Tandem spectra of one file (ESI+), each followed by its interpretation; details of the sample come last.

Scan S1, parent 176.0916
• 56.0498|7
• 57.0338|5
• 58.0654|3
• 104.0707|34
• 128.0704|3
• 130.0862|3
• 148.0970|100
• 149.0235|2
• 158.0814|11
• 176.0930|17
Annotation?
C7H14NO4+; most likely C7H13NO4 as [M+H]+. No structure assigned. Class: Carboxylic acids and derivatives. It comes off at 10.2 min.
Fragment ions: m/z 176.0930 precursor; m/z 158.0814 C7H12NO3+ loss of H2O; m/z 148.0970 C6H14NO3+ loss of CO; m/z 104.0707 C4H10NO2+ loss of C3H4O2; m/z 57.0338 C3H5O+ loss of C4H9NO3; m/z 56.0498 C3H6N+ loss of C4H8O4
Ranked candidates for C7H13NO4 [M+H]+: O=C1OCCC1NCC(O)CO (in silico) 6%; O=C1OCCC1NC(CO)CO (in silico) 5%; 5,5-bis(hydroxymethyl)-3-methylmorpholin-2-one, CC1NC(CO)(CO)COC1=O 4%; not listed 85%

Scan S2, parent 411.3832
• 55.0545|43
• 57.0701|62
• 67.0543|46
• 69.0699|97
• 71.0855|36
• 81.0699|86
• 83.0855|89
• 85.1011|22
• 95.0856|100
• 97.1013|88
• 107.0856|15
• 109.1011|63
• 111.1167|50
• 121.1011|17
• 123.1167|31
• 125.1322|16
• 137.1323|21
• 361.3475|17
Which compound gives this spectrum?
The ion is C26H51O3+. It comes off at 10.2 min.
Fragment ions: m/z 361.3475 C25H45O+ loss of CH6O2; m/z 137.1323 C10H17+; m/z 125.1322 C9H17+; m/z 123.1167 C9H15+; m/z 121.1011 C9H13+; m/z 111.1167 C8H15+; m/z 109.1011 C8H13+; m/z 107.0856 C8H11+; m/z 97.1013 C7H13+; m/z 95.0856 C7H11+; m/z 85.1011 C6H13+; m/z 83.0855 C6H11+; m/z 81.0699 C6H9+; m/z 71.0855 C5H11+; m/z 69.0699 C5H9+; m/z 67.0543 C5H7+; m/z 57.0701 C4H9+; m/z 55.0545 C4H7+

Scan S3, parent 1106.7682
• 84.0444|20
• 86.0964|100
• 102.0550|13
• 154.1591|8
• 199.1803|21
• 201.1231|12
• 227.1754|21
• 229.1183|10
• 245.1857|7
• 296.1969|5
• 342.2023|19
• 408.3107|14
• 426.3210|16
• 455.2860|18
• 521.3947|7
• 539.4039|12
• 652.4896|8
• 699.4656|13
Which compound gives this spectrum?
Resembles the [M+H]+ spectrum of Surfactin D (CC(C)CCCCCCCCCCC1CC(=O)NC(CCC(=O)O)C(=O)NC(CC(C)C)C(=O)NC(CC(C)C)C(=O)NC(C(C)C)C(=O)NC(CC(=O)O)C(=O)NC(CC(C)C)C(=O)NC(CC(C)C)C(=O)O1, m/z 1050.7061); the precursor differs by +C4H8. That gives C58H103N7O13 ([M+H]+). Suggests C4H8 more (longer chain). The scaffold is a hypothesis. It comes off at 10.3 min.
Fragment ions: m/z 296.1969 C15H26N3O3+; m/z 245.1857 C12H25N2O3+; m/z 229.1183 C10H17N2O4+; m/z 227.1754 C12H23N2O2+; m/z 201.1231 C9H17N2O3+; m/z 199.1803 C11H23N2O+; m/z 154.1591 C10H20N+; m/z 102.0550 C4H8NO2+; m/z 86.0964 C5H12N+; m/z 84.0444 C4H6NO+

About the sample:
Source given for the study: community of bacterial strains
Mass spectrometer: Q Exactive Plus
This injection: method: Q Exactive Plus, C18, positive mode; setting: sponge inner cup; extract: ethyl acetate; material: bacterial culture ethyl acetate extract; medium: marine broth
Study: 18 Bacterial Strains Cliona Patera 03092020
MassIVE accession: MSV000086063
